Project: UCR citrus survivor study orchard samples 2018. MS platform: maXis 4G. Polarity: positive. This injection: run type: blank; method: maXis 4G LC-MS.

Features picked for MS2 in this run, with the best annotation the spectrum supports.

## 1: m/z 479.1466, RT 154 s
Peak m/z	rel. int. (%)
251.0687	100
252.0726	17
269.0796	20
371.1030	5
Ion formula C28H24NaO6+; adduct and structure open. Likely class: Coumarins and derivatives.
Peak formulas, by exact mass: 251.0687 C14H12NaO3+; 269.0796 C14H14NaO4+; 371.1030 C25H16NaO2+

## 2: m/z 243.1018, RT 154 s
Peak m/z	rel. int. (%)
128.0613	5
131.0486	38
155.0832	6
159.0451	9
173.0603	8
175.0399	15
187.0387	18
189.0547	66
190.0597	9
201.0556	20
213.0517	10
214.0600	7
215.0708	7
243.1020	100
Ion formula C15H15O3+; adduct and structure open. Likely class: Coumarins and derivatives.
Peak formulas, by exact mass: 131.0486 C9H7O+; 159.0451 C10H7O2+ (loss of C5H8O); 173.0603 C11H9O2+ (loss of C4H6O); 175.0399 C10H7O3+ (loss of C5H8); 187.0387 C11H7O3+ (loss of C4H8); 189.0547 C11H9O3+ (loss of C4H6); 201.0556 C12H9O3+ (loss of C3H6); 215.0708 C13H11O3+ (loss of C2H4); 243.1020 precursor

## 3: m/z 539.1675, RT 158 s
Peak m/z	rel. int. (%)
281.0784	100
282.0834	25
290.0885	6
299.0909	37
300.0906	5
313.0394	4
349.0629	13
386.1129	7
Ion formula C30H28NaO8+; adduct and structure open.
Peak formulas, by exact mass: 281.0784 C15H14NaO4+

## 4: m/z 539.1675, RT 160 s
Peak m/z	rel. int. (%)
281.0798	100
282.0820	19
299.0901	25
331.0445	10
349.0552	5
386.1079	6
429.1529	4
Ion formula C30H28NaO8+; adduct and structure open.
Peak formulas, by exact mass: 299.0901 C15H16NaO5+

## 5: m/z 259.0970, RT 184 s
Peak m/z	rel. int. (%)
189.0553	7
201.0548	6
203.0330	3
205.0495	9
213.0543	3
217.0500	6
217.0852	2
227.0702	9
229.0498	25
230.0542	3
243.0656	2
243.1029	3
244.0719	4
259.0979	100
Ion formula C15H15O4+; adduct and structure open. Likely class: Coumarins and derivatives.
Peak formulas, by exact mass: 189.0553 C11H9O3+ (loss of C4H6O); 201.0548 C12H9O3+ (loss of C3H6O); 205.0495 C11H9O4+ (loss of C4H6); 213.0543 C13H9O3+ (loss of C2H6O); 217.0500 C12H9O4+ (loss of C3H6); 217.0852 C13H13O3+ (loss of C2H2O); 227.0702 C14H11O3+ (loss of CH4O); 229.0498 C13H9O4+ (loss of C2H6); 243.0656 C14H11O4+ (loss of CH4); 259.0979 precursor

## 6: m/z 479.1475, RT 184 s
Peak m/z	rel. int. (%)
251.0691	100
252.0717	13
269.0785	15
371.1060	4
Ion formula C28H24NaO6+; adduct and structure open. Likely class: Coumarins and derivatives.
Peak formulas, by exact mass: 251.0691 C14H12NaO3+; 269.0785 C14H14NaO4+

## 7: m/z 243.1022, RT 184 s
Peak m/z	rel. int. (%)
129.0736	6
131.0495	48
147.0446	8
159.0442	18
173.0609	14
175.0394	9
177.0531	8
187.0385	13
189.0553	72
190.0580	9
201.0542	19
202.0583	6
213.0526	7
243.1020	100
Ion formula C15H15O3+; adduct and structure open. Likely class: Coumarins and derivatives.
Peak formulas, by exact mass: 131.0495 C9H7O+; 147.0446 C9H7O2+ (loss of C6H8O); 159.0442 C10H7O2+ (loss of C5H8O); 173.0609 C11H9O2+ (loss of C4H6O); 175.0394 C10H7O3+ (loss of C5H8); 187.0385 C11H7O3+ (loss of C4H8); 189.0553 C11H9O3+ (loss of C4H6); 201.0542 C12H9O3+ (loss of C3H6); 243.1020 precursor

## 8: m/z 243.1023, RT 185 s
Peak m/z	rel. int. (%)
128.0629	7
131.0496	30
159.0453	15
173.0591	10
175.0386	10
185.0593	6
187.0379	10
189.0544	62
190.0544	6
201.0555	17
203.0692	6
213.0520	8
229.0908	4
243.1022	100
Ion formula C15H15O3+; adduct and structure open. Likely class: Coumarins and derivatives.
Peak formulas, by exact mass: 128.0629 C10H8+•; 131.0496 C9H7O+; 173.0591 C11H9O2+ (loss of C4H6O); 175.0386 C10H7O3+ (loss of C5H8); 185.0593 C12H9O2+ (loss of C3H6O); 189.0544 C11H9O3+ (loss of C4H6); 201.0555 C12H9O3+ (loss of C3H6); 243.1022 precursor

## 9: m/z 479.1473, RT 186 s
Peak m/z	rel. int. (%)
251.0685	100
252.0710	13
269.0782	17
Ion formula C28H24NaO6+; adduct and structure open. Likely class: Coumarins and derivatives.
Peak formulas, by exact mass: 251.0685 C14H12NaO3+; 269.0782 C14H14NaO4+

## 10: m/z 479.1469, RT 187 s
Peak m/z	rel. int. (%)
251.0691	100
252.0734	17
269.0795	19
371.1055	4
Ion formula C28H24NaO6+; adduct and structure open. Likely class: Coumarins and derivatives.
Peak formulas, by exact mass: 251.0691 C14H12NaO3+; 269.0795 C14H14NaO4+

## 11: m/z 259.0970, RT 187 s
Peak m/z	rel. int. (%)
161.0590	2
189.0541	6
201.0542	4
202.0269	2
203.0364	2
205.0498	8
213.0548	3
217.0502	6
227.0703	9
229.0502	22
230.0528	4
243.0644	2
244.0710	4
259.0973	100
Ion formula C15H15O4+; adduct and structure open. Likely class: Coumarins and derivatives.
Peak formulas, by exact mass: 161.0590 C10H9O2+ (loss of C5H6O2); 189.0541 C11H9O3+ (loss of C4H6O); 201.0542 C12H9O3+ (loss of C3H6O); 205.0498 C11H9O4+ (loss of C4H6); 213.0548 C13H9O3+ (loss of C2H6O); 217.0502 C12H9O4+ (loss of C3H6); 227.0703 C14H11O3+ (loss of CH4O); 229.0502 C13H9O4+ (loss of C2H6); 243.0644 C14H11O4+ (loss of CH4); 259.0973 precursor

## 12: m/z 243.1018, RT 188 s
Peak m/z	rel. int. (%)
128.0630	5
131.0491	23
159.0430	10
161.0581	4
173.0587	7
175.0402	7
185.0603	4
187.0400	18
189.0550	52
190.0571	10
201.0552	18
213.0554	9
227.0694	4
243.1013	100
Ion formula C15H15O3+; adduct and structure open. Likely class: Coumarins and derivatives.
Peak formulas, by exact mass: 128.0630 C10H8+•; 131.0491 C9H7O+; 175.0402 C10H7O3+ (loss of C5H8); 185.0603 C12H9O2+ (loss of C3H6O); 187.0400 C11H7O3+ (loss of C4H8); 189.0550 C11H9O3+ (loss of C4H6); 201.0552 C12H9O3+ (loss of C3H6); 213.0554 C13H9O3+ (loss of C2H6); 227.0694 C14H11O3+ (loss of CH4); 243.1013 precursor

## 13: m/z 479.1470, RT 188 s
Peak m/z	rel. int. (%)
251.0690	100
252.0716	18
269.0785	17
Ion formula C28H24NaO6+; adduct and structure open. Likely class: Coumarins and derivatives.
Peak formulas, by exact mass: 251.0690 C14H12NaO3+; 269.0785 C14H14NaO4+

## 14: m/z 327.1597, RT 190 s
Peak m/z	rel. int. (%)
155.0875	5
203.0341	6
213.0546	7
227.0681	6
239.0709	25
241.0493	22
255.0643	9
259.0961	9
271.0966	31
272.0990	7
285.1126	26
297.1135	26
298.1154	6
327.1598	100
C20H23O4+; most likely C20H22O4 as [M+H]+. No structure assigned.
Peak formulas, by exact mass: 203.0341 C11H7O4+; 213.0546 C13H9O3+; 239.0709 C15H11O3+ (loss of C5H12O); 241.0493 C14H9O4+ (loss of C6H14); 255.0643 C15H11O4+ (loss of C5H12); 259.0961 C15H15O4+ (loss of C5H8); 271.0966 C16H15O4+ (loss of C4H8); 285.1126 C17H17O4+ (loss of C3H6); 297.1135 C18H17O4+ (loss of C2H6); 327.1598 precursor
Chance of each structure for C20H22O4 [M+H]+: 29% Dentatin, C=CC(C)(C)c1c2c(c(OC)c3ccc(=O)oc13)C=CC(C)(C)O2; 17% C=CC(C)(C)c1c(OC)c2c(c3ccc(=O)oc13)OC(C)(C)C=C2; 54% none of these

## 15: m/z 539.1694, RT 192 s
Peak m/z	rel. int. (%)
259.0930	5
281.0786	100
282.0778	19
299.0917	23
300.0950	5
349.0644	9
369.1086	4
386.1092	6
Ion formula C30H28NaO8+; adduct and structure open.
Peak formulas, by exact mass: 259.0930 C13H16NaO4+; 281.0786 C15H14NaO4+; 299.0917 C17H15O5+; 369.1086 C22H18NaO4+

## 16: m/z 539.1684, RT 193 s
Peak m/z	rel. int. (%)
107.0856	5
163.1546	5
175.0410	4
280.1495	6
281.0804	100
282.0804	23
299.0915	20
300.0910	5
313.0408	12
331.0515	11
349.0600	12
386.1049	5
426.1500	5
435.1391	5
Ion formula C30H28NaO8+; adduct and structure open.
Peak formulas, by exact mass: 107.0856 C8H11+; 281.0804 C17H13O4+; 299.0915 C17H15O5+

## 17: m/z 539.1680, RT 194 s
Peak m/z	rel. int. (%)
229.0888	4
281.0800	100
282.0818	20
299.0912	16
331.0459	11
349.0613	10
Ion formula C30H28NaO8+; adduct and structure open.
Peak formulas, by exact mass: 299.0912 C17H15O5+; 331.0459 C16H11O8+

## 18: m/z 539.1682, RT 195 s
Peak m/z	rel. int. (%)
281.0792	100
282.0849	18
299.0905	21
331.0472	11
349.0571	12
Ion formula C30H28NaO8+; adduct and structure open.
Peak formulas, by exact mass: 281.0792 C15H14NaO4+

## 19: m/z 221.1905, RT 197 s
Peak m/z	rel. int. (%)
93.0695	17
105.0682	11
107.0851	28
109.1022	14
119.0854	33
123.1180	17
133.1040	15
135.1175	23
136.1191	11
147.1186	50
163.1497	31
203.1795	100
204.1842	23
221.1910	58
Ion formula C15H25O+; adduct and structure open.
Peak formulas, by exact mass: 93.0695 C7H9+; 107.0851 C8H11+; 109.1022 C8H13+; 119.0854 C9H11+; 135.1175 C10H15+ (loss of C5H10O); 203.1795 C15H23+ (loss of H2O); 221.1910 precursor

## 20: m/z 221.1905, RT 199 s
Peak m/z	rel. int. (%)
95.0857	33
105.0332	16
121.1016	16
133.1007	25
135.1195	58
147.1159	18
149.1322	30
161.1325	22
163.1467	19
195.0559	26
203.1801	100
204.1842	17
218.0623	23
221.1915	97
Ion formula C15H25O+; adduct and structure open.
Peak formulas, by exact mass: 95.0857 C7H11+; 121.1016 C9H13+; 133.1007 C10H13+ (loss of C5H12O); 149.1322 C11H17+ (loss of C4H8O); 161.1325 C12H17+ (loss of C3H8O); 203.1801 C15H23+ (loss of H2O); 221.1915 precursor

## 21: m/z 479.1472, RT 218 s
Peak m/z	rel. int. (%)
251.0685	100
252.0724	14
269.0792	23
Ion formula C28H24NaO6+; adduct and structure open. Likely class: Coumarins and derivatives.
Peak formulas, by exact mass: 251.0685 C14H12NaO3+; 269.0792 C14H14NaO4+

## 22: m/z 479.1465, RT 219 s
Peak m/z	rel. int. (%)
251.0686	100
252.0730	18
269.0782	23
Ion formula C28H24NaO6+; adduct and structure open. Likely class: Coumarins and derivatives.
Peak formulas, by exact mass: 251.0686 C14H12NaO3+; 269.0782 C14H14NaO4+

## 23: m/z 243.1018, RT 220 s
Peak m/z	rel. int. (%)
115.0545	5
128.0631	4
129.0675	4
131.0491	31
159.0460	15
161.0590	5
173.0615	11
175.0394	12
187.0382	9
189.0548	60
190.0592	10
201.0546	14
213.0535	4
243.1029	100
Ion formula C15H15O3+; adduct and structure open. Likely class: Coumarins and derivatives.
Peak formulas, by exact mass: 115.0545 C9H7+; 131.0491 C9H7O+; 161.0590 C10H9O2+ (loss of C5H6O); 175.0394 C10H7O3+ (loss of C5H8); 187.0382 C11H7O3+ (loss of C4H8); 189.0548 C11H9O3+ (loss of C4H6); 201.0546 C12H9O3+ (loss of C3H6); 243.1029 precursor

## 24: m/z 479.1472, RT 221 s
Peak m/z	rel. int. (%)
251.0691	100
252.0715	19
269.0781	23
Ion formula C28H24NaO6+; adduct and structure open.
Peak formulas, by exact mass: 251.0691 C14H12NaO3+; 269.0781 C14H14NaO4+

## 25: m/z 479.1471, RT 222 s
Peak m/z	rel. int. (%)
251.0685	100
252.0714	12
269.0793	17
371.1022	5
Ion formula C28H24NaO6+; adduct and structure open.
Peak formulas, by exact mass: 251.0685 C14H12NaO3+; 269.0793 C14H14NaO4+

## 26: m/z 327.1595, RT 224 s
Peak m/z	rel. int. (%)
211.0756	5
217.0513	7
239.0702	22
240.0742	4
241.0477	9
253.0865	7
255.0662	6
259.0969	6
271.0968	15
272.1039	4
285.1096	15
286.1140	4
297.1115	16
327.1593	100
C20H23O4+; most likely C20H22O4 as [M+H]+. No structure assigned.
Peak formulas, by exact mass: 211.0756 C14H11O2+; 239.0702 C15H11O3+ (loss of C5H12O); 253.0865 C16H13O3+ (loss of C4H10O); 255.0662 C15H11O4+ (loss of C5H12); 259.0969 C15H15O4+ (loss of C5H8); 271.0968 C16H15O4+ (loss of C4H8); 272.1039 C16H16O4+•; 297.1115 C18H17O4+ (loss of C2H6); 327.1593 precursor
Chance of each structure for C20H22O4 [M+H]+: 29% Dentatin, C=CC(C)(C)c1c2c(c(OC)c3ccc(=O)oc13)C=CC(C)(C)O2; 17% C=CC(C)(C)c1c(OC)c2c(c3ccc(=O)oc13)OC(C)(C)C=C2; 54% none of these

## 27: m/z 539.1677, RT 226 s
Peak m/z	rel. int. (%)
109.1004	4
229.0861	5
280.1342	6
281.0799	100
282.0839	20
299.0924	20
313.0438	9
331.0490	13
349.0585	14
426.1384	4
Ion formula C30H28NaO8+; adduct and structure open.
Peak formulas, by exact mass: 109.1004 C8H13+; 229.0861 C14H13O3+; 299.0924 C17H15O5+

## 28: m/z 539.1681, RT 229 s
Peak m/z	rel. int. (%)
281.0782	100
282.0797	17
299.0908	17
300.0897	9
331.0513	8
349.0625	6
Ion formula C30H28NaO8+; adduct and structure open.
Peak formulas, by exact mass: 281.0782 C15H14NaO4+

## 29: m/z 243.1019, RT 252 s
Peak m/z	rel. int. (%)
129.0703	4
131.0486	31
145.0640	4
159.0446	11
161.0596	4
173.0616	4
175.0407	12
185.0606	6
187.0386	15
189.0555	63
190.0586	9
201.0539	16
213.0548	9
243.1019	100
Ion formula C15H15O3+; adduct and structure open. Likely class: Coumarins and derivatives.
Peak formulas, by exact mass: 129.0703 C10H9+; 131.0486 C9H7O+; 159.0446 C10H7O2+ (loss of C5H8O); 161.0596 C10H9O2+ (loss of C5H6O); 185.0606 C12H9O2+ (loss of C3H6O); 187.0386 C11H7O3+ (loss of C4H8); 189.0555 C11H9O3+ (loss of C4H6); 201.0539 C12H9O3+ (loss of C3H6); 213.0548 C13H9O3+ (loss of C2H6); 243.1019 precursor

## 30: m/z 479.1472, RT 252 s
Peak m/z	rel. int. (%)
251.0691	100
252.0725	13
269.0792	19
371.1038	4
Ion formula C28H24NaO6+; adduct and structure open.
Peak formulas, by exact mass: 251.0691 C14H12NaO3+; 269.0792 C14H14NaO4+; 371.1038 C25H16NaO2+

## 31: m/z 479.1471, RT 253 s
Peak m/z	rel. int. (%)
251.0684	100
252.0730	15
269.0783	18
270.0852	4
Ion formula C28H24NaO6+; adduct and structure open.
Peak formulas, by exact mass: 251.0684 C14H12NaO3+; 269.0783 C14H14NaO4+

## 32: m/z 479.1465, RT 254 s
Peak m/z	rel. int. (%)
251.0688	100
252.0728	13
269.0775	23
Ion formula C28H24NaO6+; adduct and structure open. Likely class: Coumarins and derivatives.
Peak formulas, by exact mass: 251.0688 C14H12NaO3+; 269.0775 C14H14NaO4+

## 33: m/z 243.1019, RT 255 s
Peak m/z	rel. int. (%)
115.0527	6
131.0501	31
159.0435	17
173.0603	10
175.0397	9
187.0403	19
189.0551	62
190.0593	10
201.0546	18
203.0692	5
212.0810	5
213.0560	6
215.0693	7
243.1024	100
Ion formula C15H15O3+; adduct and structure open. Likely class: Coumarins and derivatives.
Peak formulas, by exact mass: 131.0501 C9H7O+; 159.0435 C10H7O2+ (loss of C5H8O); 173.0603 C11H9O2+ (loss of C4H6O); 175.0397 C10H7O3+ (loss of C5H8); 189.0551 C11H9O3+ (loss of C4H6); 201.0546 C12H9O3+ (loss of C3H6); 213.0560 C13H9O3+ (loss of C2H6); 243.1024 precursor
